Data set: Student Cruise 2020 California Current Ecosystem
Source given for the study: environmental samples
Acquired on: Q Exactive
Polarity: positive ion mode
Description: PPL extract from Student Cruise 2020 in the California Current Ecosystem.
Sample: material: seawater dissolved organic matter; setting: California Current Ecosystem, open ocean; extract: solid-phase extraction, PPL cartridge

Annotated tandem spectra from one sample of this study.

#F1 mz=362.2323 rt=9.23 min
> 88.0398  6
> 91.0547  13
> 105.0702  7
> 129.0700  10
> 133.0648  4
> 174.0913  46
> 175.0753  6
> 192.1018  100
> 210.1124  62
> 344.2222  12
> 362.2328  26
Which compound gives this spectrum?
Ion C21H32NO4+, likely [M+H]+ of C21H31NO4; structure open.

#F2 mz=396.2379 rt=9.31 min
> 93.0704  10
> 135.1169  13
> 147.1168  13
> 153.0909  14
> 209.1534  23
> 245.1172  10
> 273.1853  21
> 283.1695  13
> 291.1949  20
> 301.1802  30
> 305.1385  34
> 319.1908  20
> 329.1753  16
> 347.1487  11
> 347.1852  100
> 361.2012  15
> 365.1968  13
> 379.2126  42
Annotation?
Ion C21H34NO6+, likely [M+NH4]+ of C21H30O6; structure open.

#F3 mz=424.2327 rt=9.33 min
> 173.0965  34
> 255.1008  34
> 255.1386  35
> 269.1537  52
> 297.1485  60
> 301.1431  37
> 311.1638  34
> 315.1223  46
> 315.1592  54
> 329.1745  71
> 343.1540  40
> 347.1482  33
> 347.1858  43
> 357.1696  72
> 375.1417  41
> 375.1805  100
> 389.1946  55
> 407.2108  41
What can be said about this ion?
Ion C22H34NO7+, likely [M+NH4]+ of C22H30O7; structure open.

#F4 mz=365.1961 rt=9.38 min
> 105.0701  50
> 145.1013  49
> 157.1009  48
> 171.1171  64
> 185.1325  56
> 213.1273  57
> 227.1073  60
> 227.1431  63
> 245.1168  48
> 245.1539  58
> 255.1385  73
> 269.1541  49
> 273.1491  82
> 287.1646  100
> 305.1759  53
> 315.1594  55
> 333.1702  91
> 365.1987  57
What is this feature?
The ion is C20H29O6+.

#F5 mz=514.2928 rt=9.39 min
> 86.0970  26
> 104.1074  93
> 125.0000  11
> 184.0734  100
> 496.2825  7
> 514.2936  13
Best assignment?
Lipid: LPC 18:5 (C26H44NO7P, [M+H]+).

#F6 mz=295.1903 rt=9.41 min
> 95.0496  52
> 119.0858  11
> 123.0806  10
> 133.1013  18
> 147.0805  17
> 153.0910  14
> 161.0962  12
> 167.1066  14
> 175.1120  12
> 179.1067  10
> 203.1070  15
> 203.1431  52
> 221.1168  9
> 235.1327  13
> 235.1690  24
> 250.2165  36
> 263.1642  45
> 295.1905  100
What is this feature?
The ion is C17H27O4+.

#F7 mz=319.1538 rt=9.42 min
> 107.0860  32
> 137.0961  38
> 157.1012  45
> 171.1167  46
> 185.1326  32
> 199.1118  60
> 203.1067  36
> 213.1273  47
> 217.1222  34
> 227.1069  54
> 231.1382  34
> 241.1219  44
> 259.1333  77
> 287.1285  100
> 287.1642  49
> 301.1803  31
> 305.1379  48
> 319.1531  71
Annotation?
The ion is C18H23O5+.

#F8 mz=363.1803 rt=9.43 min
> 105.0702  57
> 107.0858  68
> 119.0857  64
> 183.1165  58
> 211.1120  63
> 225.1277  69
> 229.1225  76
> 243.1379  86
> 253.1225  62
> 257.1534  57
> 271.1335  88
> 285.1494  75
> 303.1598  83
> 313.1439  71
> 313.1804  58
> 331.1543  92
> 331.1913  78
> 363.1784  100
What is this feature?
No confident match or formula.

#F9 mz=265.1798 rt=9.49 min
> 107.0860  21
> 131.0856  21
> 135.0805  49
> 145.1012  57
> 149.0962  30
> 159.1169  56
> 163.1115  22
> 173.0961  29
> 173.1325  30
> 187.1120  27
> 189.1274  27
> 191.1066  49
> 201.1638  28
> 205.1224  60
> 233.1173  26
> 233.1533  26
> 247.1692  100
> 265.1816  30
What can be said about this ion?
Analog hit: parthenolide | C=C1C(=O)OC2C1CCC(C)=CCCC1(C)OC21 | [M+H]+ | delta +16.0313 | +CH4. That gives C16H24O3 ([M+H]+). Treat the relationship as a lead only.

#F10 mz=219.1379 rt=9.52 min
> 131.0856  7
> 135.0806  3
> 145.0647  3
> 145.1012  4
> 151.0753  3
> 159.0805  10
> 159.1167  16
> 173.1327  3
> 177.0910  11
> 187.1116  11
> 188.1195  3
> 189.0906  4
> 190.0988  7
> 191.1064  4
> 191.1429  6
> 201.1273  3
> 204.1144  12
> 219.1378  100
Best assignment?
The ion is C14H19O2+.

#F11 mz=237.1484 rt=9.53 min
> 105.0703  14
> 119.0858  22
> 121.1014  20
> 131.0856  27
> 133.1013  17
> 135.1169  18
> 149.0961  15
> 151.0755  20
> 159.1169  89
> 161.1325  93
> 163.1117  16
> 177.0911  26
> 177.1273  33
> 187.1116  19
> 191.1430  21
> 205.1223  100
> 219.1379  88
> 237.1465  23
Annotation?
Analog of Methyl jasmonate (CCC=CCC1C(=O)CCC1CC(=O)OC); mass difference +12.0000, +C. Likely C14H20O3, observed as [M+H]+. The link is tentative.

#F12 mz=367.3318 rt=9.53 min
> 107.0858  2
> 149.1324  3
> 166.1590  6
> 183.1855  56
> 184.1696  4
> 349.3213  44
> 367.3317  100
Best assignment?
The ion is C22H43N2O2+.

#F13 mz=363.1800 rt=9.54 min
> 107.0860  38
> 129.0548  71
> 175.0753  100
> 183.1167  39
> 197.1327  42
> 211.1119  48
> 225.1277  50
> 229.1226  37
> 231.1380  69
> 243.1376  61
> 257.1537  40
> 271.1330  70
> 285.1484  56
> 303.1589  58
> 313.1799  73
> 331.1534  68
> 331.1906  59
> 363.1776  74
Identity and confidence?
Unassigned.

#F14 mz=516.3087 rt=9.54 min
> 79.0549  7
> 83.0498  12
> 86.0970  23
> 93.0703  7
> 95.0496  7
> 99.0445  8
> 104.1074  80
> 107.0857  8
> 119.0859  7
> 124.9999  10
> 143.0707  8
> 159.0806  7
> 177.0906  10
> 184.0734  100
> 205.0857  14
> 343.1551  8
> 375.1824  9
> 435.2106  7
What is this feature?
Fragments are those of a lysophosphatidylcholine. Mass fits LPC 18:4, C26H46NO7P, as [M+H]+.

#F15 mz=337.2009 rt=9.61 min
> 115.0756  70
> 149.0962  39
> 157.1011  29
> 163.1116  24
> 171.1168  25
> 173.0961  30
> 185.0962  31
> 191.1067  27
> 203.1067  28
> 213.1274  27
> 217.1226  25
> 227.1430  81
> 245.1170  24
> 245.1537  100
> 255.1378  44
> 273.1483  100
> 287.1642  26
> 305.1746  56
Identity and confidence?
The ion is C19H29O5+.

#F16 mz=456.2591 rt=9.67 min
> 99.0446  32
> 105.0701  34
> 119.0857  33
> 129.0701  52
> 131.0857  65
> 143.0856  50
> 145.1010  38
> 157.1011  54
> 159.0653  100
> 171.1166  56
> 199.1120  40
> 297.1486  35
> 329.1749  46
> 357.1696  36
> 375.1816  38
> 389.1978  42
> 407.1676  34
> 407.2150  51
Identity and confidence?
Ion C23H38NO8+, likely [M+NH4]+ of C23H34O8; structure open.

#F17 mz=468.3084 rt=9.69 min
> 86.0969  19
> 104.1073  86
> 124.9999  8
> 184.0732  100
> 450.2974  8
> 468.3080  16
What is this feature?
Lipid: LPC 14:0 (C22H46NO7P, [M+H]+).

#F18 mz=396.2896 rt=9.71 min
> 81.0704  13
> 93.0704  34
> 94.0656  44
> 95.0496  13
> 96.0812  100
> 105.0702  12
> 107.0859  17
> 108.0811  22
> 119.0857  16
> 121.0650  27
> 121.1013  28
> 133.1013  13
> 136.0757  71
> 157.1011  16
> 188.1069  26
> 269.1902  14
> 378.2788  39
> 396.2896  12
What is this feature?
The ion is C26H38NO2+.

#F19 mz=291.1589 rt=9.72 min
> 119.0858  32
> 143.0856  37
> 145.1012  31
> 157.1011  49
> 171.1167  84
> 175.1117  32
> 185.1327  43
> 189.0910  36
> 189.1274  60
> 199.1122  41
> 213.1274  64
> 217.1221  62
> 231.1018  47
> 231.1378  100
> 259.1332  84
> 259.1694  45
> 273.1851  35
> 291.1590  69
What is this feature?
The ion is C17H23O4+.

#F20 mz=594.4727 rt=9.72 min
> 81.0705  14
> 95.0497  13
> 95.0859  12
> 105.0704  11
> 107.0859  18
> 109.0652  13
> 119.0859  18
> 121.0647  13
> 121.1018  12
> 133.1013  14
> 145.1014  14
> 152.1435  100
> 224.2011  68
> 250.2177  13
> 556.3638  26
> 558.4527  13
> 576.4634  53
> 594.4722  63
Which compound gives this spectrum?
The ion is C35H64NO6+.

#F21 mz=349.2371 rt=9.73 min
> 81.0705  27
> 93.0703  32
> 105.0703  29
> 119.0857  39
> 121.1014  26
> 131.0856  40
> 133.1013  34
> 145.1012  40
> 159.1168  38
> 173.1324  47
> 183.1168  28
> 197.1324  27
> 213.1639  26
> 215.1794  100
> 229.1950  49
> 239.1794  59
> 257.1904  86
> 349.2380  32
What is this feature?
The ion is C21H33O4+.

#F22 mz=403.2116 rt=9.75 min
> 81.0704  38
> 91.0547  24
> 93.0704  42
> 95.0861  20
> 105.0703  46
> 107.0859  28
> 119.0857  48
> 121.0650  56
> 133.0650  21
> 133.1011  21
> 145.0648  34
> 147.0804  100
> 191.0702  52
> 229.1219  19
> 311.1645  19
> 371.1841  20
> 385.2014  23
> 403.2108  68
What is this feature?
Ion C23H31O6+, likely [M+H]+ of C23H30O6; structure open.

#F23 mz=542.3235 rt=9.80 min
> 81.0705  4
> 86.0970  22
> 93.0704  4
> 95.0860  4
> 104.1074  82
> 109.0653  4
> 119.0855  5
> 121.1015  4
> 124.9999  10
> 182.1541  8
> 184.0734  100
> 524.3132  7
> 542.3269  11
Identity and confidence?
Lipid: LPC 20:5 (C28H48NO7P, [M+H]+).

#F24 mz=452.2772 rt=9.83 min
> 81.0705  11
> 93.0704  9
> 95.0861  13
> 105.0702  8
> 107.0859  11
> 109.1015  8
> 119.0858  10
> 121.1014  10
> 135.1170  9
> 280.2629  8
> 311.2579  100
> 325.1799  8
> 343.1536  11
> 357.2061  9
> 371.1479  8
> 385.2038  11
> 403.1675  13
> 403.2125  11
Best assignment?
[M+H]+ of LPE 16:1, C21H42NO7P (rule-based lipid annotation).

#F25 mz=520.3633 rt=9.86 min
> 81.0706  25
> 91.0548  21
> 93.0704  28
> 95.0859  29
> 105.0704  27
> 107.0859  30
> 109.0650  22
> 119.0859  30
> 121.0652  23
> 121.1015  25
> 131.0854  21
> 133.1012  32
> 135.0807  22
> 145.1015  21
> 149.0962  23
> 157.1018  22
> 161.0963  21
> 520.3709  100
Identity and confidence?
No annotation.

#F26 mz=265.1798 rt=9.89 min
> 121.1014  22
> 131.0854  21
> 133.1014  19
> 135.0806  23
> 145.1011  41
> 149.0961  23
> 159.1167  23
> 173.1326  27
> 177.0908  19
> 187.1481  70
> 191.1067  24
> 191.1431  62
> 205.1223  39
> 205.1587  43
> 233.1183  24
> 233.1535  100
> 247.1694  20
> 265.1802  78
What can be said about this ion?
Ion C16H25O3+, likely [M+H]+ of C16H24O3; structure open.

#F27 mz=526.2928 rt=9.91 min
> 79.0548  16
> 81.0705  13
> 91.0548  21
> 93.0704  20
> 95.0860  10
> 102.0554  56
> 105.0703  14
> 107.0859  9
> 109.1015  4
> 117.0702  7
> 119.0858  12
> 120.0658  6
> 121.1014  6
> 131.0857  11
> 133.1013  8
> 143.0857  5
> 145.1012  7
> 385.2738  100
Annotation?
LPE 22:6, C27H44NO7P, [M+H]+; lysophosphatidylethanolamine by its class-specific fragments.

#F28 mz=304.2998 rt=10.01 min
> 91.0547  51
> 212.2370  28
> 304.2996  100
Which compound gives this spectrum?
Benzododecinium, CCCCCCCCCCCC[N+](C)(C)Cc1ccccc1 or a close isomer (C21H38N, [M]+). Likely class: Benzene and substituted derivatives.
Possible structures for C21H38N [M]+ (probability): Benzododecinium, CCCCCCCCCCCC[N+](C)(C)Cc1ccccc1 (97%); other (3%)

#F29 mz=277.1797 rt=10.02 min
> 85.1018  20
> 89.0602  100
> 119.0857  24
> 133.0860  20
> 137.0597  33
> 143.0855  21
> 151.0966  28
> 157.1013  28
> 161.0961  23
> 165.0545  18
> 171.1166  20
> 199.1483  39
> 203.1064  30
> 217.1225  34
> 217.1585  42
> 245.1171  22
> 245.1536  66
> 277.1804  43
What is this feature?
The ion is C17H25O3+.
